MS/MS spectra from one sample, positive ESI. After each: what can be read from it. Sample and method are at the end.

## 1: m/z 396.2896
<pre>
68.0273;47
81.0701;40 = C6H9+
107.0855;50 = C8H11+
121.0648;700 = C8H9O+
121.1012;49 = C9H13+
135.1167;54 = C10H15+
136.0757;63 = C8H10NO+
138.0912;530 = C8H12NO+
149.1325;61 = C11H17+
161.1321;43 = C12H17+
163.1479;36 = C12H19+
175.1479;78 = C13H19+
217.1947;39 = C16H25+ loss of C10H13NO2
220.1331;35 = C13H18NO2+ loss of C13H20
241.1947;56 = C18H25+ loss of C8H13NO2
248.1642;34 = C15H22NO2+ loss of C11H16
259.2057;106 = C18H27O+ loss of C8H11NO
396.2890;1000 = C26H38NO2+ precursor
</pre>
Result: Ion C26H38NO2+, likely [M+H]+ of C26H37NO2; structure open. Eluted at 14.2 min.

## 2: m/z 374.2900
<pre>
60.0448;12
68.1013;11
72.0449;94 = C3H6NO+
74.0606;32 = C3H8NO+
76.0397;43 = C2H6NO2+
81.0702;18
88.0396;73 = C3H6NO2+
95.0857;21 = C7H11+
114.0551;10
116.0707;18
118.0500;497 = C4H8NO3+
308.2599;25
310.2730;23 = C19H36NO2+ loss of CH2O2 + H2O
320.2588;13
328.2837;10
338.2681;49 = C20H36NO3+ loss of 2 H2O
356.2789;101 = C20H38NO4+ loss of H2O
374.2898;1000 = C20H40NO5+ precursor
</pre>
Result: Ion C20H40NO5+, likely [M+H]+ of C20H39NO5; structure open. Eluted at 13.6 min.

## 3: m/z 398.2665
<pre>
60.0450;1000 = C2H6NO+
68.0213;59
74.0605;72 = C3H8NO+
87.9787;25
90.0552;28 = C3H8NO2+
109.1012;26
112.9614;21
122.1351;22
264.2684;36
282.2784;83
300.2892;593 = C18H38NO2+ loss of H3PO4
321.8436;23
359.3005;25
398.2668;521 = C18H41NO6P+ precursor
</pre>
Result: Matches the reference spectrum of SPBP 18:0;O3: C18H40NO6P, ion [M+H]+. Eluted at 13.6 min.

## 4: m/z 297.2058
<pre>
69.0704;28
95.0854;36
111.0440;43 = C6H7O2+ loss of C11H22O2
123.1167;23
125.0597;73 = C7H9O2+ loss of C10H20O2
135.1166;34
149.1323;35
167.1064;32
177.1268;41 = C12H17O+ loss of C5H12O3
181.1220;75 = C11H17O2+ loss of C6H12O2
195.1378;53 = C12H19O2+ loss of C5H10O2
205.1946;56 = C15H25+ loss of C2H4O4
215.1792;41 = C16H23+ loss of CH6O4
233.1894;129 = C16H25O+ loss of CH2O2 + H2O
251.2001;512 = C16H27O2+ loss of CH2O2
279.1951;1000 = C17H27O3+ loss of H2O
279.2295;51
297.2056;590 = C17H29O4+ precursor
</pre>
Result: The ion is C17H29O4+. Eluted at 13.4 min.

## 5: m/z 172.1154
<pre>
57.0705;1000 = C4H9+ loss of C5H9NS
59.9909;333 = CH2NS+ loss of C8H16
116.0529;541 = C5H10NS+ loss of C4H8
172.1150;44 = C9H18NS+ precursor
</pre>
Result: Ion C9H18NS+, likely [M+H]+ of C9H17NS; structure open. Eluted at 14.0 min.
Chance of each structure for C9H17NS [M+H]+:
- 1-isothiocyanato-2,4,4-trimethylpentane, CC(CN=C=S)CC(C)(C)C, p=14%
- CC(C)CCCCCN=C=S (in silico), p=7%
- 1-isothiocyanatooctane, CCCCCCCCN=C=S, p=5%
- none of these, p=74%

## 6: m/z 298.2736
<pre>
60.0450;336 = C2H6NO+
67.0547;17 = C5H7+
69.0704;14 = C5H9+
72.0451;13
74.0604;13
81.0703;28 = C6H9+
83.0859;20 = C6H11+
90.0551;10
95.0857;32 = C7H11+
97.1015;15 = C7H13+
109.1014;17 = C8H13+ loss of C10H23NO2
121.1012;13
237.2204;9
250.2531;13
262.2523;24 = C18H32N+ loss of 2 H2O
268.2639;29 = C17H34NO+ loss of CH2O
280.2628;126 = C18H34NO+ loss of H2O
298.2739;1000 = C18H36NO2+ precursor
</pre>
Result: The ion is C18H36NO2+. Eluted at 13.3 min.

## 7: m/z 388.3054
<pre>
58.0656;30 = C3H8N+
74.0606;21 = C3H8NO+
86.0604;133 = C4H8NO+
88.0759;40 = C4H10NO+
89.0601;278
90.0553;44 = C3H8NO2+
102.0549;53 = C4H8NO2+
132.0654;444 = C5H10NO3+
133.0858;236
177.1111;69
298.0885;20
322.2744;33 = C20H36NO2+ loss of CH6O3
324.2887;81 = C20H38NO2+ loss of CH2O2 + H2O
342.2999;43 = C20H40NO3+ loss of CH2O2
352.2839;50 = C21H38NO3+ loss of 2 H2O
370.2938;71
371.2268;412
388.3038;1000 = C21H42NO5+ precursor
</pre>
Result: The ion is C21H42NO5+. Eluted at 13.7 min.

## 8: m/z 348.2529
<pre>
90.0553;585 = C3H8NO2+
93.0698;26 = C7H9+
95.0858;26 = C7H11+
109.1011;29 = C8H13+
119.0858;26 = C9H11+
121.1014;38 = C9H13+
133.1015;35 = C10H13+
135.1165;43 = C10H15+
147.1165;55 = C11H15+
149.1322;68 = C11H17+ loss of C10H17NO3
159.1165;30 = C12H15+ loss of C9H19NO3
161.1322;85 = C12H17+ loss of C9H17NO3
173.1322;27 = C13H17+ loss of C8H17NO3
175.1483;75 = C13H19+ loss of C8H15NO3
241.1954;122 = C18H25+ loss of C3H9NO3
259.2051;290 = C18H27O+ loss of C3H7NO2
302.2462;26
348.2528;1000 = C21H34NO3+ precursor
</pre>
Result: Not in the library, but it fragments like FA 14:3 amide of alanine offset by +54.0470 = +C4H6. So [M+H]+ of C21H33NO3. The link is tentative. Eluted at 13.3 min.

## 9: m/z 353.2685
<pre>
67.0548;113 = C5H7+
81.0703;157 = C6H9+
95.0858;186 = C7H11+
107.0857;78 = C8H11+
109.1013;145 = C8H13+
121.1012;130 = C9H13+
123.1169;133 = C9H15+
135.1167;142 = C10H15+
145.1010;64 = C11H13+
149.1324;134 = C11H17+
159.1165;76 = C12H15+ loss of C9H22O4
163.1479;108 = C12H19+ loss of C9H18O4
173.1320;84 = C13H17+ loss of C8H20O4
187.1479;60 = C14H19+ loss of C7H18O4
243.2105;280 = C18H27+ loss of C3H10O4
261.2209;1000 = C18H29O+ loss of C3H8O3
335.2572;91 = C21H35O3+ loss of H2O
353.2679;961 = C21H37O4+ precursor
</pre>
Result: The ion is C21H37O4+. Eluted at 13.8 min.

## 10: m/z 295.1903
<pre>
71.0861;106 = C5H11+
81.0704;81 = C6H9+
95.0858;64 = C7H11+
99.0806;125 = C6H11O+ loss of C11H16O3
111.0443;93 = C6H7O2+ loss of C11H20O2
121.1010;60 = C9H13+ loss of C8H14O4
135.1168;78 = C10H15+ loss of C7H12O4
137.0596;573 = C8H9O2+ loss of C9H18O2
151.1116;81 = C10H15O+ loss of C7H12O3
179.1431;70 = C12H19O+ loss of C5H8O3
180.1465;66
203.1796;80 = C15H23+ loss of C2H4O4
231.1737;117 = C16H23O+ loss of CH2O2 + H2O
249.1840;160 = C16H25O2+ loss of CH2O2
277.1793;1000 = C17H25O3+ loss of H2O
277.2154;458
278.2196;73
295.1903;300 = C17H27O4+ precursor
</pre>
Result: The ion is C17H27O4+. Eluted at 14.2 min.

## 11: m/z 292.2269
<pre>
57.0706;29 = C4H9+ (*CCCC)
71.0861;37 = C5H11+ (*CCCCC)
85.1017;32 = C6H13+ (*CCCCCC)
95.0859;34 = C7H11+ loss of C11H19NO2
121.0649;1000 = C8H9O+ (*CCc1ccc(O)cc1)
138.0913;734 = C8H12NO+ (*NCCc1ccc(O)cc1)
155.1430;22 = C10H19O+ (*C(=O)CCCCCCCCC)
275.2010;21
292.2266;819 = C18H30NO2+ precursor
</pre>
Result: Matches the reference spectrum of N-[2-(4-hydroxyphenyl)ethyl]decanamide. Formula C18H29NO2, ion [M+H]+, structure CCCCCCCCCC(=O)NCCc1ccc(O)cc1. Eluted at 14.0 min.

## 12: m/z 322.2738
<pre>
60.0449;24 = C2H6NO+
62.0607;1000 = C2H8NO+
69.0704;22 = C5H9+
81.0704;52 = C6H9+
95.0858;50 = C7H11+
107.0858;21 = C8H11+
109.1011;41 = C8H13+
121.1014;32 = C9H13+
123.1169;21 = C9H15+ loss of C11H21NO2
135.1169;23 = C10H15+ loss of C10H21NO2
163.1481;32 = C12H19+ loss of C8H17NO2
177.1640;22 = C13H21+ loss of C7H15NO2
186.1484;22 = C10H20NO2+ loss of C10H16
243.2107;58 = C18H27+ loss of C2H9NO2
261.2208;120 = C18H29O+ loss of C2H7NO
304.2624;32
305.2466;29 = C20H33O2+ loss of NH3
322.2740;999 = C20H36NO2+ precursor
</pre>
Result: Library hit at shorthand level: NAE 18:3 | C20H35NO2 | [M+H]+. Eluted at 13.5 min.

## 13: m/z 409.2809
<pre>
57.0704;95 = C4H9+
83.0607;50 = C4H7N2+
97.1014;27
164.8867;23
207.1141;27
308.1967;331 = C16H26N3O3+ loss of C5H11NO
363.2120;26
373.0585;52
374.2436;200 = C21H32N3O3+ loss of H2O + NH3
392.2540;1000 = C21H34N3O4+ loss of NH3
</pre>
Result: Tentative composition C21H37N4O4+. Eluted at 14.2 min.
Chance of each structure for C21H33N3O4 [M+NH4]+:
- CC(C)(C)C(=O)Nc1cc(NC(=O)C(C)(C)C)c(O)c(NC(=O)C(C)(C)C)c1 (in silico), p=17%
- none of these, p=83%

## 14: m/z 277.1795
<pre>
81.0704;43 = C6H9+ loss of C11H16O3
95.0859;34
111.0442;154 = C6H7O2+ loss of C11H18O
121.1012;41 = C9H13+ loss of C8H12O3
125.0596;36
135.1166;59 = C10H15+ loss of C7H10O3
137.0596;1000 = C8H9O2+ loss of C9H16O
147.1166;46 = C11H15+ loss of C6H10O3
149.0960;41 = C10H13O+ loss of C7H12O2
161.0962;51 = C11H13O+ loss of C6H12O2
163.1118;33
175.1116;50 = C12H15O+ loss of C5H10O2
203.1791;90 = C15H23+ loss of C2H2O3
213.1631;39
231.1740;151 = C16H23O+ loss of CH2O2
249.1846;143 = C16H25O2+ loss of CO
254.0629;243
277.1801;346 = C17H25O3+ precursor
</pre>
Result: The ion is C17H25O3+. Eluted at 13.9 min.

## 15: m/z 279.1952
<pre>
69.0704;124 = C5H9+
81.0703;114 = C6H9+ loss of C11H18O3
83.0859;86 = C6H11+ loss of C11H16O3
95.0858;150 = C7H11+ loss of C10H16O3
109.1014;91 = C8H13+ loss of C9H14O3
111.0441;167 = C6H7O2+ loss of C11H20O
123.1169;112 = C9H15+ loss of C8H12O3
125.0597;259 = C7H9O2+ loss of C10H18O
149.1323;92 = C11H17+ loss of C6H10O3
177.1272;119 = C12H17O+ loss of C5H10O2
181.1222;180 = C11H17O2+ loss of C6H10O
195.1377;183 = C12H19O2+ loss of C5H8O
205.1948;132 = C15H25+ loss of C2H2O3
209.1531;89 = C13H21O2+ loss of C4H6O
215.1794;112 = C16H23+ loss of CH2O2 + H2O
233.1897;415 = C16H25O+ loss of CH2O2
251.2002;1000 = C16H27O2+ loss of CO
279.1950;712 = C17H27O3+ precursor
</pre>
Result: The ion is C17H27O3+. Eluted at 13.4 min.

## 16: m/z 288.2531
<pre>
70.0657;36 = C4H8N+
88.0761;425 = C4H10NO+
106.0864;1000 = C4H12NO2+ loss of C12H22O
227.2002;156 = C14H27O2+ loss of C2H7NO
270.2422;32 = C16H32NO2+ loss of H2O
288.2525;474 = C16H34NO3+ precursor
</pre>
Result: [M+H]+ of Lauryl diethanolamide (C16H33NO3); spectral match. CCCCCCCCCCCC(=O)N(CCO)CCO Branching and double-bond position are not determined by this spectrum. Eluted at 13.7 min.

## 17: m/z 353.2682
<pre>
67.0547;102 = C5H7+
81.0702;134 = C6H9+
93.0703;67 = C7H9+
95.0859;146 = C7H11+
107.0855;71 = C8H11+
109.1013;115 = C8H13+
121.1011;104 = C9H13+
123.1168;121 = C9H15+
135.1170;112 = C10H15+
149.1322;111 = C11H17+
159.1167;70 = C12H15+ loss of C9H22O4
163.1478;105 = C12H19+ loss of C9H18O4
173.1325;91 = C13H17+ loss of C8H20O4
187.1485;67 = C14H19+ loss of C7H18O4
243.2104;248 = C18H27+ loss of C3H10O4
261.2209;1000 = C18H29O+ loss of C3H8O3
335.2577;122 = C21H35O3+ loss of H2O
353.2681;895 = C21H37O4+ precursor
</pre>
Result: The ion is C21H37O4+. Class: Fatty Acyls. Eluted at 13.1 min.

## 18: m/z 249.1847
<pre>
69.0704;80 = C5H9+ loss of C11H16O2
79.0547;130 = C6H7+ loss of C10H18O2
81.0703;103 = C6H9+ loss of C10H16O2
83.0860;73 = C6H11+ loss of C10H14O2
93.0702;263 = C7H9+ loss of C9H16O2
95.0859;130 = C7H11+ loss of C9H14O2
105.0700;68 = C8H9+ loss of C8H16O2
107.0857;265 = C8H11+ loss of C8H14O2
109.1013;82 = C8H13+ loss of C8H12O2
119.0857;82 = C9H11+ loss of C7H14O2
121.1013;408 = C9H13+ loss of C7H12O2
133.1012;174 = C10H13+ loss of C6H12O2
135.1167;304 = C10H15+ loss of C6H10O2
147.1167;173 = C11H15+ loss of C5H10O2
189.1637;98 = C14H21+ loss of C2H4O2
213.1636;99 = C16H21+ loss of 2 H2O
231.1737;93 = C16H23O+ loss of H2O
249.1843;1000 = C16H25O2+ precursor
</pre>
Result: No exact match. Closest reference: FA 18:3;O ([M+H-H2O]+ 277.2162), shifted by -28.0313 (-C2H4). Ion formula C16H25O2+. The formula is firmer than the structure. Eluted at 13.0 min.

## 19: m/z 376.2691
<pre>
68.0947;64
85.1014;57 = C6H13+
95.0859;89 = C7H11+
113.0960;165 = C7H13O+
121.1009;73 = C9H13+
139.1119;52 = C9H15O+
147.1164;63 = C11H15+
157.1216;79 = C9H17O2+
165.1274;95 = C11H17O+
183.1384;99 = C11H19O2+ loss of C8H19NO4
185.1171;171 = C10H17O3+ loss of C9H21NO3
203.1273;142 = C10H19O4+ loss of C9H19NO2
211.1328;187
229.1434;53 = C12H21O4+ loss of C7H17NO2
277.2154;367 = C18H29O2+ loss of CH9NO4
295.2263;1000 = C18H31O3+ loss of CH7NO3
313.2369;759 = C18H33O4+ loss of CH5NO2
359.2418;52 = C19H35O6+ loss of NH3
</pre>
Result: Ion C19H38NO6+, likely [M+NH4]+ of C19H34O6; structure open. Eluted at 13.0 min.

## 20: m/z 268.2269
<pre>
81.0703;83 = C6H9+ loss of C10H21NO2
95.0860;133 = C7H11+ loss of C9H19NO2
97.1017;110 = C7H13+ loss of C9H17NO2
107.0855;68 = C8H11+ loss of C8H19NO2
109.1013;158 = C8H13+ loss of C8H17NO2
121.1013;107 = C9H13+ loss of C7H17NO2
123.1171;97 = C9H15+ loss of C7H15NO2
125.0961;463 = C8H13O+ loss of C8H17NO
135.1171;90 = C10H15+ loss of C6H15NO2
170.1171;65 = C9H16NO2+ loss of C7H14
191.1790;54 = C14H23+ loss of C2H7NO2
205.1948;115 = C15H25+ loss of CH5NO2
215.1788;97 = C16H23+ loss of 2 H2O + NH3
223.2050;69 = C15H27O+ loss of CH3NO
233.1897;184 = C16H25O+ loss of H2O + NH3
251.0846;107
251.2003;1000 = C16H27O2+ loss of NH3
268.2269;523 = C16H30NO2+ precursor
</pre>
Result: The ion is C16H30NO2+. Eluted at 13.5 min.

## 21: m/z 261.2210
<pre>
67.0548;51 = C5H7+ loss of C13H22O
79.0547;47 = C6H7+ loss of C12H22O
81.0703;78 = C6H9+ loss of C12H20O
93.0702;102 = C7H9+ loss of C11H20O
95.0858;64 = C7H11+ loss of C11H18O
107.0857;100 = C8H11+ loss of C10H18O
109.1014;48 = C8H13+ loss of C10H16O
121.1013;129 = C9H13+ loss of C9H16O
131.0854;34 = C10H11+ loss of C8H18O
133.1009;39 = C10H13+ loss of C8H16O
135.1167;146 = C10H15+ loss of C8H14O
147.1165;36 = C11H15+ loss of C7H14O
149.1323;137 = C11H17+ loss of C7H12O
161.1324;59 = C12H17+ loss of C6H12O
163.1480;96 = C12H19+ loss of C6H10O
173.1321;50 = C13H17+ loss of C5H12O
243.2104;197 = C18H27+ loss of H2O
261.2209;1000 = C18H29O+ precursor
</pre>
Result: The ion is C18H29O+. Eluted at 13.8 min.

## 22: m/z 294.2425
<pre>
71.0861;432 = C5H11+
81.0703;166 = C6H9+
93.0701;127 = C7H9+
95.0857;157 = C7H11+ loss of C11H21NO2
99.0807;724 = C6H11O+ loss of C12H21NO
107.0858;105 = C8H11+ loss of C10H21NO2
121.1013;180 = C9H13+ loss of C9H19NO2
135.1168;230 = C10H15+ loss of C8H17NO2
151.1115;190 = C10H15O+ loss of C8H17NO
161.1322;296 = C12H17+ loss of C6H15NO2
163.1114;106 = C11H15O+ loss of C7H17NO
179.1429;988 = C12H19O+ loss of C6H13NO
196.1695;695 = C12H22NO+ loss of C6H10O
259.2052;198 = C18H27O+ loss of H2O + NH3
276.2324;109 = C18H30NO+ loss of H2O
277.0998;106
277.2159;915 = C18H29O2+ loss of NH3
294.2428;1000 = C18H32NO2+ precursor
</pre>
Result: The ion is C18H32NO2+. Eluted at 14.2 min.

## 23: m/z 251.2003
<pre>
69.0704;247 = C5H9+ loss of C11H18O2
81.0703;157 = C6H9+ loss of C10H18O2
83.0859;147 = C6H11+ loss of C10H16O2
95.0860;199 = C7H11+ loss of C9H16O2
109.1011;149 = C8H13+ loss of C8H14O2
111.0444;252 = C6H7O2+ loss of C10H20
113.0963;104 = C7H13O+ loss of C9H14O
121.1012;106 = C9H13+ loss of C7H14O2
123.1168;175 = C9H15+ loss of C7H12O2
125.0598;403 = C7H9O2+ loss of C9H18
163.1111;134 = C11H15O+ loss of C5H12O
177.1273;164 = C12H17O+ loss of C4H10O
181.1221;180 = C11H17O2+ loss of C5H10
195.1374;177 = C12H19O2+ loss of C4H8
205.1947;175 = C15H25+ loss of CH2O2
215.1798;115 = C16H23+ loss of 2 H2O
233.1898;561 = C16H25O+ loss of H2O
251.2004;1000 = C16H27O2+ precursor
</pre>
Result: The ion is C16H27O2+. Eluted at 13.4 min.

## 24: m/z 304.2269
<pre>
83.0538;44
85.1016;45 = C6H13+
87.9249;41
113.0344;38
113.0592;47 = C6H9O2+ loss of C13H21N
121.0649;509 = C8H9O+ loss of C11H21NO
138.0918;205 = C8H12NO+ loss of C11H18O
164.0701;133 = C9H10NO2+ loss of C10H20
304.2276;1000 = C19H30NO2+ precursor
</pre>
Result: The ion is C19H30NO2+. Eluted at 14.0 min.

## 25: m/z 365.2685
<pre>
159.1165;26
175.1111;23
179.1430;43 = C12H19O+ loss of C10H18O3
189.1273;37
287.2000;24
301.2520;232 = C21H33O+ loss of CH2O2 + H2O
311.2354;35
329.2470;1000 = C22H33O2+ loss of 2 H2O
347.2578;659 = C22H35O3+ loss of H2O
365.2689;169 = C22H37O4+ precursor
</pre>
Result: The ion is C22H37O4+. Eluted at 13.8 min.

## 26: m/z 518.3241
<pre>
60.0813;33
86.0968;82 = C5H12N+
95.0855;20
97.0018;22
104.1073;821 = C5H14NO+
184.0732;839 = C5H15NO4P+
258.1084;24
500.3143;80 = C26H47NO6P+ loss of H2O
518.3238;1000 = C26H49NO7P+ precursor
</pre>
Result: Level 3: LPC 18:3 | C26H48NO7P | [M+H]+. Double-bond position and branching are not determined. Eluted at 14.2 min.

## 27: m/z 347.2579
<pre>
67.9864;28
133.0999;20
191.1416;23
301.2521;147 = C21H33O+ loss of CH2O2
311.2349;33
329.2470;1000 = C22H33O2+ loss of H2O
347.2577;394 = C22H35O3+ precursor
</pre>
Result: The ion is C22H35O3+. Eluted at 14.2 min.

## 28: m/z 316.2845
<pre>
57.0705;141 = C4H9+
60.0450;249
69.0705;174 = C5H9+
81.0704;200 = C6H9+
83.0859;249 = C6H11+
95.0861;241 = C7H11+
97.1015;275 = C7H13+
109.1013;166 = C8H13+
116.0708;503
123.1171;173 = C9H15+ loss of C9H23NO3
227.2008;172 = C14H27O2+ loss of C4H11NO
245.2253;215
263.2360;357 = C18H31O+ loss of 2 H2O + NH3
280.2632;395 = C18H34NO+ loss of 2 H2O
281.2481;167 = C18H33O2+ loss of H2O + NH3
298.2733;1000 = C18H36NO2+ loss of H2O
299.2582;468 = C18H35O3+ loss of NH3
316.2847;454 = C18H38NO3+ precursor
</pre>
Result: The ion is C18H38NO3+. Eluted at 13.2 min.

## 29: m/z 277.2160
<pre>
57.0705;46 = C4H9+
67.0548;37 = C5H7+
69.0704;42 = C5H9+
79.0547;46 = C6H7+ loss of C12H22O2
81.0703;68 = C6H9+ loss of C12H20O2
83.0860;48 = C6H11+ loss of C12H18O2
93.0702;103 = C7H9+ loss of C11H20O2
95.0859;89 = C7H11+ loss of C11H18O2
107.0858;110 = C8H11+ loss of C10H18O2
109.1013;53 = C8H13+ loss of C10H16O2
121.1012;148 = C9H13+ loss of C9H16O2
133.1011;55 = C10H13+ loss of C8H16O2
135.1167;182 = C10H15+ loss of C8H14O2
147.1168;51 = C11H15+ loss of C7H14O2
149.0232;141
149.1323;101 = C11H17+ loss of C7H12O2
259.2054;69 = C18H27O+ loss of H2O
277.2158;1000 = C18H29O2+ precursor
</pre>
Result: The ion is C18H29O2+. Eluted at 12.7 min.

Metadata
Sample origin: Solanum
Acquired on: Q Exactive Plus
Preparation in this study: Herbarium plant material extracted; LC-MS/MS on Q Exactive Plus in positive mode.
This injection: method: positive mode, Q Exactive Plus; material: herbarium plant specimen
Dataset: RFA Herbarium Solanum samples 2018
Keywords: Solanum, Herbarium
Repository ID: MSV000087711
